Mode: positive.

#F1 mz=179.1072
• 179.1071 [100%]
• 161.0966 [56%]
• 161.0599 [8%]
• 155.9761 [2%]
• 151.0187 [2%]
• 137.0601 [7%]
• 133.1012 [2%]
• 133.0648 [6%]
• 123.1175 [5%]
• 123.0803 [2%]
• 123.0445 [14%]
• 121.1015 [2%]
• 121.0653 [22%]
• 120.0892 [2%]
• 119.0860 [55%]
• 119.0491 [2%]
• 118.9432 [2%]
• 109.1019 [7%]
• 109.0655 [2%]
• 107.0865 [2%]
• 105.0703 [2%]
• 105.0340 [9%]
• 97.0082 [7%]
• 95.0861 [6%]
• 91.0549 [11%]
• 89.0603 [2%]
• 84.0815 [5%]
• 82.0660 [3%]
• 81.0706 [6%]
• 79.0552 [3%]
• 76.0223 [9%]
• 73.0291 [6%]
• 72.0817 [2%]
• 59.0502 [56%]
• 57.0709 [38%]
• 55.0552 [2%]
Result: Likely formula C11H14O2 ([M+H]+, ion C11H15O2+). (p = 0.95). It comes off at 540 s.
Assigned peaks: 57.0709: C4H9+; 59.0502: C3H7O+; 73.0291: C3H5O2+; 79.0552: C6H7+; 81.0706: C6H9+ (C5H6O2 lost); 91.0549: C7H7+ (C4H8O2 lost); 95.0861: C7H11+ (C4H4O2 lost); 105.0340: C7H5O+ (C4H10O lost); 105.0703: C8H9+ (C3H6O2 lost); 109.1019: C8H13+ (C3H2O2 lost); 119.0491: C8H7O+ (C3H8O lost); 119.0860: C9H11+ (C2H4O2 lost); 121.0653: C8H9O+ (C3H6O lost); 121.1015: C9H13+ (C2H2O2 lost); 123.0445: C7H7O2+ (C4H8 lost); 123.1175: C9H15+ (C2O2 lost); 133.0648: C9H9O+ (C2H6O lost); 137.0601: C8H9O2+ (C3H6 lost); 161.0966: C11H13O+ (H2O lost); 179.1071: C11H15O2+ precursor
Chance of each structure for C11H14O2 [M+H]+: 4-tert-Butylbenzoic acid, CC(C)(C)c1ccc(C(=O)O)cc1 (8%); 3-methyl-3-phenylbutanoic acid, CC(C)(CC(=O)O)c1ccccc1 (7%); none of these (85%)

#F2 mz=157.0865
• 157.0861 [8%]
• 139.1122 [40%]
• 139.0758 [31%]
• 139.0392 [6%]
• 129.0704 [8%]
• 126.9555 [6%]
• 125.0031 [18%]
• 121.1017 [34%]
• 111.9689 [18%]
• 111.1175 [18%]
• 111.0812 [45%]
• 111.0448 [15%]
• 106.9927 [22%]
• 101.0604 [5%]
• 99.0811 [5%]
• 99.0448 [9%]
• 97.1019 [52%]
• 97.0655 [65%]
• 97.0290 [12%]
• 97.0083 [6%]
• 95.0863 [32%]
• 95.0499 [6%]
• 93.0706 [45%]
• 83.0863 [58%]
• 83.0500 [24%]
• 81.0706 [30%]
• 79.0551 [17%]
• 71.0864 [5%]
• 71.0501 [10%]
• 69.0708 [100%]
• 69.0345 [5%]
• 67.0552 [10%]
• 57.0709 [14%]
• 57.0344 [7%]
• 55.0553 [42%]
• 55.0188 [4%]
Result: Ion formula C8H13O3+; adduct and structure open. (p = 0.99). It comes off at 540 s.
Assigned peaks: 55.0188: C3H3O+; 55.0553: C4H7+; 57.0344: C3H5O+; 57.0709: C4H9+; 67.0552: C5H7+ (C3H6O3 lost); 69.0345: C4H5O+ (C4H8O2 lost); 69.0708: C5H9+ (C3H4O3 lost); 71.0501: C4H7O+ (C4H6O2 lost); 71.0864: C5H11+ (C3H2O3 lost); 79.0551: C6H7+ (C2H6O3 lost); 81.0706: C6H9+ (C2H4O3 lost); 83.0500: C5H7O+ (C3H6O2 lost); 83.0863: C6H11+ (C2H2O3 lost); 93.0706: C7H9+ (CH2O2 + H2O lost); 95.0499: C6H7O+ (C2H6O2 lost); 95.0863: C7H11+ (CH2O3 lost); 97.0290: C5H5O2+ (C3H8O lost); 97.0655: C6H9O+ (C2H4O2 lost); 99.0448: C5H7O2+ (C3H6O lost); 99.0811: C6H11O+ (C2H2O2 lost); 101.0604: C5H9O2+ (C3H4O lost); 111.0448: C6H7O2+ (C2H6O lost); 111.0812: C7H11O+ (CH2O2 lost); 139.0758: C8H11O2+ (H2O lost); 157.0861: C8H13O3+ precursor

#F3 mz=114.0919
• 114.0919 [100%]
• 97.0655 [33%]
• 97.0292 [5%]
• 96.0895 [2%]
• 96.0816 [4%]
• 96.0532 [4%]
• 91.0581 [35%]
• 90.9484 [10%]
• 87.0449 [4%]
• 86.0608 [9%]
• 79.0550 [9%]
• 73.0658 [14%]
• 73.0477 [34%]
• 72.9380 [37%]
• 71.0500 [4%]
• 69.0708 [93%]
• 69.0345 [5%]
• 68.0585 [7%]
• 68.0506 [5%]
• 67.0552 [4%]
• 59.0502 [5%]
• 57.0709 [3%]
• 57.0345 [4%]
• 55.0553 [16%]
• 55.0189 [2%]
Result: Ion formula C6H12NO+; adduct and structure open. (p = 1.00). It comes off at 540 s.
Assigned peaks: 55.0553: C4H7+ (C2H5NO lost); 57.0345: C3H5O+ (C3H7N lost); 59.0502: C3H7O+ (C3H5N lost); 67.0552: C5H7+ (CH5NO lost); 68.0506: C4H6N+ (C2H6O lost); 69.0345: C4H5O+ (C2H7N lost); 69.0708: C5H9+ (CH3NO lost); 73.0658: C4H9O+ (C2H3N lost); 79.0550: C6H7+ (H2O + NH3 lost); 86.0608: C4H8NO+ (C2H4 lost); 97.0655: C6H9O+ (NH3 lost); 114.0919: C6H12NO+ precursor

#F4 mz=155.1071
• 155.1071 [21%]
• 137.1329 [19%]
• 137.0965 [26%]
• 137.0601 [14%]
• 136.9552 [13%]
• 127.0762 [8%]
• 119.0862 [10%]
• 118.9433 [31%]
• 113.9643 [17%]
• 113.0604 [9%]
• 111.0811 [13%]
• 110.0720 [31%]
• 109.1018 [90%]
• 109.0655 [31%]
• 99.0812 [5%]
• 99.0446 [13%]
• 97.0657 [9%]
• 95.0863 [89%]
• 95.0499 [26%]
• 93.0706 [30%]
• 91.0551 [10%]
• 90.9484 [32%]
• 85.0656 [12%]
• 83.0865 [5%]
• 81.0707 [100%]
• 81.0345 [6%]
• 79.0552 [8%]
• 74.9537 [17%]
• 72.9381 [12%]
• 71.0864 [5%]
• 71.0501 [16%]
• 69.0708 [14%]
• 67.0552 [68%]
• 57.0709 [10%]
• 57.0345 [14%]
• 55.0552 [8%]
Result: Likely formula C9H14O2 ([M+H]+, ion C9H15O2+). (p = 0.85). It comes off at 541 s.
Assigned peaks: 55.0552: C4H7+; 57.0345: C3H5O+ (C6H10O lost); 57.0709: C4H9+ (C5H6O2 lost); 67.0552: C5H7+ (C4H8O2 lost); 69.0708: C5H9+ (C4H6O2 lost); 71.0501: C4H7O+ (C5H8O lost); 71.0864: C5H11+ (C4H4O2 lost); 79.0552: C6H7+ (C3H8O2 lost); 81.0345: C5H5O+ (C4H10O lost); 81.0707: C6H9+ (C3H6O2 lost); 83.0865: C6H11+ (C3H4O2 lost); 85.0656: C5H9O+ (C4H6O lost); 91.0551: C7H7+ (C2H8O2 lost); 93.0706: C7H9+ (C2H6O2 lost); 95.0499: C6H7O+ (C3H8O lost); 95.0863: C7H11+ (C2H4O2 lost); 97.0657: C6H9O+ (C3H6O lost); 99.0446: C5H7O2+ (C4H8 lost); 99.0812: C6H11O+ (C3H4O lost); 109.0655: C7H9O+ (C2H6O lost); 109.1018: C8H13+ (CH2O2 lost); 111.0811: C7H11O+ (C2H4O lost); 113.0604: C6H9O2+ (C3H6 lost); 119.0862: C9H11+ (2 H2O lost); 127.0762: C7H11O2+ (C2H4 lost); 137.0965: C9H13O+ (H2O lost); 155.1071: C9H15O2+ precursor

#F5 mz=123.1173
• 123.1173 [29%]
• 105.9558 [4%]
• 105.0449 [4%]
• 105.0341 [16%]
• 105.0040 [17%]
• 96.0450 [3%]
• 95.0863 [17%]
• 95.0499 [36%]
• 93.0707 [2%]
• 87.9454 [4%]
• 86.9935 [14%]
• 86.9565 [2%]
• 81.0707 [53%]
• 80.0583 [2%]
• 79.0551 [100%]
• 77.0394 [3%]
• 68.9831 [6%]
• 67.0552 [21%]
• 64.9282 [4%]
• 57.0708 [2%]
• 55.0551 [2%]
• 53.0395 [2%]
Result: Ion formula C9H15+; adduct and structure open. Another ion of the same compound would help confirm this. (p = 0.93). It comes off at 543 s.
Assigned peaks: 67.0552: C5H7+ (C4H8 lost); 79.0551: C6H7+ (C3H8 lost); 81.0707: C6H9+ (C3H6 lost); 95.0863: C7H11+ (C2H4 lost); 123.1173: C9H15+ precursor

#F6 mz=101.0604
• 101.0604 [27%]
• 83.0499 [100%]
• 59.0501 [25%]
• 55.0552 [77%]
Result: Likely formula C5H8O2 ([M+H]+, ion C5H9O2+). Likely class: Lactones. (p = 0.95). It comes off at 545 s.
Assigned peaks: 55.0552: C4H7+ (CH2O2 lost); 59.0501: C3H7O+ (C2H2O lost); 83.0499: C5H7O+ (H2O lost); 101.0604: C5H9O2+ precursor
Chance of each structure for C5H8O2 [M+H]+: 5-valerolactone, O=C1CCCCO1 (47%); pent-2-enoic acid, CCC=CC(=O)O (9%); 4-ethyloxetan-2-one, CCC1CC(=O)O1 (5%); none of these (39%)

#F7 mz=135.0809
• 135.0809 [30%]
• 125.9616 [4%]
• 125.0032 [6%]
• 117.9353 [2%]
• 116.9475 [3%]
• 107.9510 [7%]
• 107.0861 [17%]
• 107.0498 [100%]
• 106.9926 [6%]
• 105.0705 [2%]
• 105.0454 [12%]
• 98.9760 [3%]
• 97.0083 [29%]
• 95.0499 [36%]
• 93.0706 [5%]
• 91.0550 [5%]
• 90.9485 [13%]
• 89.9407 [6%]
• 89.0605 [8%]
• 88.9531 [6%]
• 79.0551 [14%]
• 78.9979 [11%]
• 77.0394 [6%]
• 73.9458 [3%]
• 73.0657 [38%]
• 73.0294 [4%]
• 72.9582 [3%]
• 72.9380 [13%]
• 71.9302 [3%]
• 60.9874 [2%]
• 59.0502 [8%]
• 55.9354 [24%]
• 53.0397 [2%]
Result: Ion formula C9H11O+; adduct and structure open. (p = 1.00). It comes off at 546 s.
Assigned peaks: 59.0502: C3H7O+ (C6H4 lost); 77.0394: C6H5+ (C3H6O lost); 79.0551: C6H7+ (C3H4O lost); 91.0550: C7H7+ (C2H4O lost); 93.0706: C7H9+ (C2H2O lost); 95.0499: C6H7O+ (C3H4 lost); 107.0498: C7H7O+ (C2H4 lost); 107.0861: C8H11+ (CO lost); 135.0809: C9H11O+ precursor

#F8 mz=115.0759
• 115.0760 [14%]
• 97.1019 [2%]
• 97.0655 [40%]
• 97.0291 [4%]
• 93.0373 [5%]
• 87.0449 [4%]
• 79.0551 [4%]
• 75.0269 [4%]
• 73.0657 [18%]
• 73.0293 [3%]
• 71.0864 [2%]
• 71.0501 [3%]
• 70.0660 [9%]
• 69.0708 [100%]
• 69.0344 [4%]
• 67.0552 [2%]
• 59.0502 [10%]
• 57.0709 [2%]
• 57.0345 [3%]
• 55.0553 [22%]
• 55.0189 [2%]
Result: Likely formula C6H10O2 ([M+H]+, ion C6H11O2+). (p = 0.99). It comes off at 547 s.
Assigned peaks: 55.0553: C4H7+ (C2H4O2 lost); 59.0502: C3H7O+ (C3H4O lost); 69.0708: C5H9+ (CH2O2 lost); 73.0657: C4H9O+ (C2H2O lost); 79.0551: C6H7+ (2 H2O lost); 97.0655: C6H9O+ (H2O lost); 115.0760: C6H11O2+ precursor

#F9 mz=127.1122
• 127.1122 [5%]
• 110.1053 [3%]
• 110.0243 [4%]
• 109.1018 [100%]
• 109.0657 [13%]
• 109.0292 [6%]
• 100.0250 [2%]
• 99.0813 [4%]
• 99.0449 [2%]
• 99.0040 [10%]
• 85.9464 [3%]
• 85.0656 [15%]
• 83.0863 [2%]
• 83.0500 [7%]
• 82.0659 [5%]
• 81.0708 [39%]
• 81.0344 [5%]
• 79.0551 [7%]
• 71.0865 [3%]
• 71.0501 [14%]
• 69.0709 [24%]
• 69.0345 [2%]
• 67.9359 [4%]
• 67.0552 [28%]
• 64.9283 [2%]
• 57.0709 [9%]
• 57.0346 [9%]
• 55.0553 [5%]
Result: Ion formula C8H15O+; adduct and structure open. (p = 1.00). It comes off at 547 s.
Assigned peaks: 55.0553: C4H7+ (C4H8O lost); 57.0346: C3H5O+ (C5H10 lost); 57.0709: C4H9+ (C4H6O lost); 67.0552: C5H7+ (C3H8O lost); 69.0709: C5H9+ (C3H6O lost); 71.0501: C4H7O+ (C4H8 lost); 79.0551: C6H7+ (C2H8O lost); 81.0708: C6H9+ (C2H6O lost); 83.0500: C5H7O+ (C3H8 lost); 85.0656: C5H9O+ (C3H6 lost); 99.0813: C6H11O+ (C2H4 lost); 109.1018: C8H13+ (H2O lost); 127.1122: C8H15O+ precursor

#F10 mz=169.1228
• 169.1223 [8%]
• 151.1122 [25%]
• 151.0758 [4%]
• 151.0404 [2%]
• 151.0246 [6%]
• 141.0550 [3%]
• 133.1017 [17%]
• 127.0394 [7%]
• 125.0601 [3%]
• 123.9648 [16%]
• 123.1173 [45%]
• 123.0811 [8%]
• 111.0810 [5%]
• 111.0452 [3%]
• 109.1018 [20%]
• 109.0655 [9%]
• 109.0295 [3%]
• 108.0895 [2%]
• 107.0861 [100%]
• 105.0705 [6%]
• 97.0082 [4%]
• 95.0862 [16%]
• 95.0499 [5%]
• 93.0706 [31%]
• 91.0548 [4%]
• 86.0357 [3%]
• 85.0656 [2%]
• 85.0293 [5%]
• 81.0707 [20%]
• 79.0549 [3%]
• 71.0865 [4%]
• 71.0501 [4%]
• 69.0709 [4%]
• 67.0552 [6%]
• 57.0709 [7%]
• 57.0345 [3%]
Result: Likely formula C10H16O2 ([M+H]+, ion C10H17O2+). (p = 0.98). It comes off at 548 s.
Assigned peaks: 57.0709: C4H9+; 67.0552: C5H7+; 71.0865: C5H11+ (C5H6O2 lost); 81.0707: C6H9+ (C4H8O2 lost); 85.0293: C4H5O2+ (C6H12 lost); 93.0706: C7H9+ (C3H8O2 lost); 95.0499: C6H7O+ (C4H10O lost); 95.0862: C7H11+ (C3H6O2 lost); 105.0705: C8H9+ (C2H8O2 lost); 107.0861: C8H11+ (C2H6O2 lost); 109.0655: C7H9O+ (C3H8O lost); 109.1018: C8H13+ (C2H4O2 lost); 111.0810: C7H11O+ (C3H6O lost); 123.0811: C8H11O+ (C2H6O lost); 123.1173: C9H15+ (CH2O2 lost); 133.1017: C10H13+ (2 H2O lost); 151.1122: C10H15O+ (H2O lost); 169.1223: C10H17O2+ precursor

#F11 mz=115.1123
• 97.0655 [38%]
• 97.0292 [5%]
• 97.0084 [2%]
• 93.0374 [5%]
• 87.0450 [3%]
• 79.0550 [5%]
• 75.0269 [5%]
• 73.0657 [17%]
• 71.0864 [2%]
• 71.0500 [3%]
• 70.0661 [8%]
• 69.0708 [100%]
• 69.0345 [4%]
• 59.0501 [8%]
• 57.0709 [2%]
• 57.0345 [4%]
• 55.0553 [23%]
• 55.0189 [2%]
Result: Likely formula C7H14O ([M+H]+, ion C7H15O+). Likely class: Organooxygen compounds. (p = 0.94). It comes off at 549 s.
Assigned peaks: 55.0553: C4H7+ (C3H8O lost); 59.0501: C3H7O+ (C4H8 lost); 69.0708: C5H9+ (C2H6O lost); 73.0657: C4H9O+ (C3H6 lost)

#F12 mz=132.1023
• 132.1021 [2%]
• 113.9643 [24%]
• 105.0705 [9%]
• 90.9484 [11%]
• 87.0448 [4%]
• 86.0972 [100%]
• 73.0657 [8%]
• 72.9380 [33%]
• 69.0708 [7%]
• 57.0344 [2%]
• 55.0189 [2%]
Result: Likely formula C6H13NO2 ([M+H]+, ion C6H14NO2+). (p = 0.99). It comes off at 550 s.
Assigned peaks: 69.0708: C5H9+ (CH5NO2 lost); 73.0657: C4H9O+ (C2H5NO lost); 86.0972: C5H12N+ (CH2O2 lost); 132.1021: C6H14NO2+ precursor
Chance of each structure for C6H13NO2 [M+H]+: Leucine, CC(C)CC(N)C(=O)O (25%); Isoleucine, CCC(C)C(N)C(=O)O (11%); Norleucine, CCCCC(N)C(=O)O (3%); none of these (61%)

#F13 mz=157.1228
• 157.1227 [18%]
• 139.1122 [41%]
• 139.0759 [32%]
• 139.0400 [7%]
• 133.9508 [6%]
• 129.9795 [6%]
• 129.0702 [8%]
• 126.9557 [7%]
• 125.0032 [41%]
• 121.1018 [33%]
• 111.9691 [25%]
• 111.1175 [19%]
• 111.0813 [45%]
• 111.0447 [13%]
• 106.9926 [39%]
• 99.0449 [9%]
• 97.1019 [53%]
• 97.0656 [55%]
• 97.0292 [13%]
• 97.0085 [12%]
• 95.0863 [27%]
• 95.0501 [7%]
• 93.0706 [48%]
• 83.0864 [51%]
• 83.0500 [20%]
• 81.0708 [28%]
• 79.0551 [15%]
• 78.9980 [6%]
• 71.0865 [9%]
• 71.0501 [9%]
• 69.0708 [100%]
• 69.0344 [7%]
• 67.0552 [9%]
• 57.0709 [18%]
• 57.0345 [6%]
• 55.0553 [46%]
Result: Likely formula C9H16O2 ([M+H]+, ion C9H17O2+). (p = 0.99). It comes off at 551 s.
Assigned peaks: 55.0553: C4H7+; 57.0345: C3H5O+; 57.0709: C4H9+; 67.0552: C5H7+ (C4H10O2 lost); 69.0344: C4H5O+ (C5H12O lost); 69.0708: C5H9+ (C4H8O2 lost); 71.0501: C4H7O+ (C5H10O lost); 71.0865: C5H11+ (C4H6O2 lost); 79.0551: C6H7+ (C3H10O2 lost); 81.0708: C6H9+ (C3H8O2 lost); 83.0500: C5H7O+ (C4H10O lost); 83.0864: C6H11+ (C3H6O2 lost); 93.0706: C7H9+ (C2H8O2 lost); 95.0501: C6H7O+ (C3H10O lost); 95.0863: C7H11+ (C2H6O2 lost); 97.0656: C6H9O+ (C3H8O lost); 97.1019: C7H13+ (C2H4O2 lost); 99.0449: C5H7O2+ (C4H10 lost); 111.0813: C7H11O+ (C2H6O lost); 111.1175: C8H15+ (CH2O2 lost); 121.1018: C9H13+ (2 H2O lost); 139.1122: C9H15O+ (H2O lost); 157.1227: C9H17O2+ precursor

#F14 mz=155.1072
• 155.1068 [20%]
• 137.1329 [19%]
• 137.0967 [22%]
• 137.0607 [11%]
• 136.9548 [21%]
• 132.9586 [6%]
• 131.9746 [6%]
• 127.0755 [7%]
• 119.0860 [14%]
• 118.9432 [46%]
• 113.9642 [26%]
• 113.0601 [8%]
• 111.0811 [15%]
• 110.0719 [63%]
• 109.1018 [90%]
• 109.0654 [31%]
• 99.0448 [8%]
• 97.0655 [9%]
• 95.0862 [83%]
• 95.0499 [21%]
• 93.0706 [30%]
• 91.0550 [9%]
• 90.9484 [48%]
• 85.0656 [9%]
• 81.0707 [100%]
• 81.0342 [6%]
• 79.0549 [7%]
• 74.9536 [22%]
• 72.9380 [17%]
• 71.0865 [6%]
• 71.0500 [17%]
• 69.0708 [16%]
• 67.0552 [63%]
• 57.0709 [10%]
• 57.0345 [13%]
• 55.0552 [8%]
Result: Likely formula C9H14O2 ([M+H]+, ion C9H15O2+). (p = 0.85). It comes off at 558 s.
Assigned peaks: 55.0552: C4H7+; 57.0345: C3H5O+ (C6H10O lost); 57.0709: C4H9+ (C5H6O2 lost); 67.0552: C5H7+ (C4H8O2 lost); 69.0708: C5H9+ (C4H6O2 lost); 71.0500: C4H7O+ (C5H8O lost); 71.0865: C5H11+ (C4H4O2 lost); 79.0549: C6H7+ (C3H8O2 lost); 81.0342: C5H5O+ (C4H10O lost); 81.0707: C6H9+ (C3H6O2 lost); 85.0656: C5H9O+ (C4H6O lost); 91.0550: C7H7+ (C2H8O2 lost); 93.0706: C7H9+ (C2H6O2 lost); 95.0499: C6H7O+ (C3H8O lost); 95.0862: C7H11+ (C2H4O2 lost); 97.0655: C6H9O+ (C3H6O lost); 99.0448: C5H7O2+ (C4H8 lost); 109.0654: C7H9O+ (C2H6O lost); 109.1018: C8H13+ (CH2O2 lost); 111.0811: C7H11O+ (C2H4O lost); 113.0601: C6H9O2+ (C3H6 lost); 119.0860: C9H11+ (2 H2O lost); 127.0755: C7H11O2+ (C2H4 lost); 137.0967: C9H13O+ (H2O lost); 155.1068: C9H15O2+ precursor

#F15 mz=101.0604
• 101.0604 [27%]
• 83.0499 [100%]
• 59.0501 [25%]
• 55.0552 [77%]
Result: Likely formula C5H8O2 ([M+H]+, ion C5H9O2+). (p = 0.95). It comes off at 561 s.
Assigned peaks: 55.0552: C4H7+ (CH2O2 lost); 59.0501: C3H7O+ (C2H2O lost); 83.0499: C5H7O+ (H2O lost); 101.0604: C5H9O2+ precursor
Chance of each structure for C5H8O2 [M+H]+: 5-valerolactone, O=C1CCCCO1 (47%); pent-2-enoic acid, CCC=CC(=O)O (9%); 4-ethyloxetan-2-one, CCC1CC(=O)O1 (5%); none of these (39%)

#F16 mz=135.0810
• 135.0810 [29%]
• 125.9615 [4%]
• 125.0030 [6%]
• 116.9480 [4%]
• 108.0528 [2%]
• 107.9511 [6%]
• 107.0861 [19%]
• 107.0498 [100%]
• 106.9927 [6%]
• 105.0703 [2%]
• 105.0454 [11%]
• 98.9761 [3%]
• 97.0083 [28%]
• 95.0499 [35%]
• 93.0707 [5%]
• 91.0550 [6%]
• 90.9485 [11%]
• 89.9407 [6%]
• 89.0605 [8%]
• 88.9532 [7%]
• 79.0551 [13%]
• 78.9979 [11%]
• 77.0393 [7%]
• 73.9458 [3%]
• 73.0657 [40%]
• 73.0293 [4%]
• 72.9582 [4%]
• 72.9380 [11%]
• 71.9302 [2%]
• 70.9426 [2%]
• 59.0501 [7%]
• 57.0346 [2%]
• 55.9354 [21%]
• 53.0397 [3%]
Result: Ion formula C9H11O+; adduct and structure open. (p = 1.00). It comes off at 563 s.
Assigned peaks: 59.0501: C3H7O+ (C6H4 lost); 77.0393: C6H5+ (C3H6O lost); 79.0551: C6H7+ (C3H4O lost); 91.0550: C7H7+ (C2H4O lost); 93.0707: C7H9+ (C2H2O lost); 95.0499: C6H7O+ (C3H4 lost); 107.0498: C7H7O+ (C2H4 lost); 107.0861: C8H11+ (CO lost); 135.0810: C9H11O+ precursor

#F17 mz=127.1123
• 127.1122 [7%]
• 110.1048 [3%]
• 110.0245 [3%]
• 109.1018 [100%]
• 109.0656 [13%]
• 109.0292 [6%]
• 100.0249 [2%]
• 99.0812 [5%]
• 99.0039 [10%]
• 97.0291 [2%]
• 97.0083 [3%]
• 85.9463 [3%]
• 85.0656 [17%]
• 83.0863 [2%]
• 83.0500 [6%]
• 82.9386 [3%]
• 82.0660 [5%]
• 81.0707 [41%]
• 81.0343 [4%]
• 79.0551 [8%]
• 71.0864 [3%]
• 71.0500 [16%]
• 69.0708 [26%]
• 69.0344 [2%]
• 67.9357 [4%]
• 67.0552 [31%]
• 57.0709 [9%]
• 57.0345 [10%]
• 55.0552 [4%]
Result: Ion formula C8H15O+; adduct and structure open. (p = 1.00). It comes off at 564 s.
Assigned peaks: 55.0552: C4H7+ (C4H8O lost); 57.0345: C3H5O+ (C5H10 lost); 57.0709: C4H9+ (C4H6O lost); 67.0552: C5H7+ (C3H8O lost); 69.0708: C5H9+ (C3H6O lost); 71.0500: C4H7O+ (C4H8 lost); 79.0551: C6H7+ (C2H8O lost); 81.0707: C6H9+ (C2H6O lost); 83.0500: C5H7O+ (C3H8 lost); 85.0656: C5H9O+ (C3H6 lost); 99.0812: C6H11O+ (C2H4 lost); 109.1018: C8H13+ (H2O lost); 127.1122: C8H15O+ precursor

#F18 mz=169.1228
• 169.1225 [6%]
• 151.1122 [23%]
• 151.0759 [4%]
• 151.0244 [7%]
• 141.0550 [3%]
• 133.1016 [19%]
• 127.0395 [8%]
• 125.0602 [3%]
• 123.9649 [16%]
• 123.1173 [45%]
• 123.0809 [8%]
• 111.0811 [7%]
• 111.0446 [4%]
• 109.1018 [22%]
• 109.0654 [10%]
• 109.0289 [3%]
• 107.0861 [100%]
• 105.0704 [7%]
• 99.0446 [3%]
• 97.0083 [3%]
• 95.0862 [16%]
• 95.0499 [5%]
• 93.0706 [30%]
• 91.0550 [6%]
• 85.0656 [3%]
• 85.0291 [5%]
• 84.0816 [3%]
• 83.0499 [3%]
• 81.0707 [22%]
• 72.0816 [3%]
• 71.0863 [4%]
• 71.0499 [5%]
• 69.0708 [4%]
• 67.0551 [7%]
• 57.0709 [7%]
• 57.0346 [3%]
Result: Likely formula C10H16O2 ([M+H]+, ion C10H17O2+). (p = 0.98). It comes off at 564 s.
Assigned peaks: 57.0709: C4H9+; 67.0551: C5H7+; 71.0499: C4H7O+ (C6H10O lost); 71.0863: C5H11+ (C5H6O2 lost); 81.0707: C6H9+ (C4H8O2 lost); 85.0291: C4H5O2+ (C6H12 lost); 91.0550: C7H7+ (C3H10O2 lost); 93.0706: C7H9+ (C3H8O2 lost); 95.0499: C6H7O+ (C4H10O lost); 95.0862: C7H11+ (C3H6O2 lost); 105.0704: C8H9+ (C2H8O2 lost); 107.0861: C8H11+ (C2H6O2 lost); 109.0654: C7H9O+ (C3H8O lost); 109.1018: C8H13+ (C2H4O2 lost); 111.0811: C7H11O+ (C3H6O lost); 123.0809: C8H11O+ (C2H6O lost); 123.1173: C9H15+ (CH2O2 lost); 133.1016: C10H13+ (2 H2O lost); 151.1122: C10H15O+ (H2O lost); 169.1225: C10H17O2+ precursor

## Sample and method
Organism: Mus musculus
Mass spectrometer: Q-Exactive
Study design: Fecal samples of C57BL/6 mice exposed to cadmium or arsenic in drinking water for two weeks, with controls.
Time: 2 weeks exposure
Method: nanoLC Q-Exactive positive DDA
Strain: C57BL/6
Medium: drinking water
Material: feces
Study: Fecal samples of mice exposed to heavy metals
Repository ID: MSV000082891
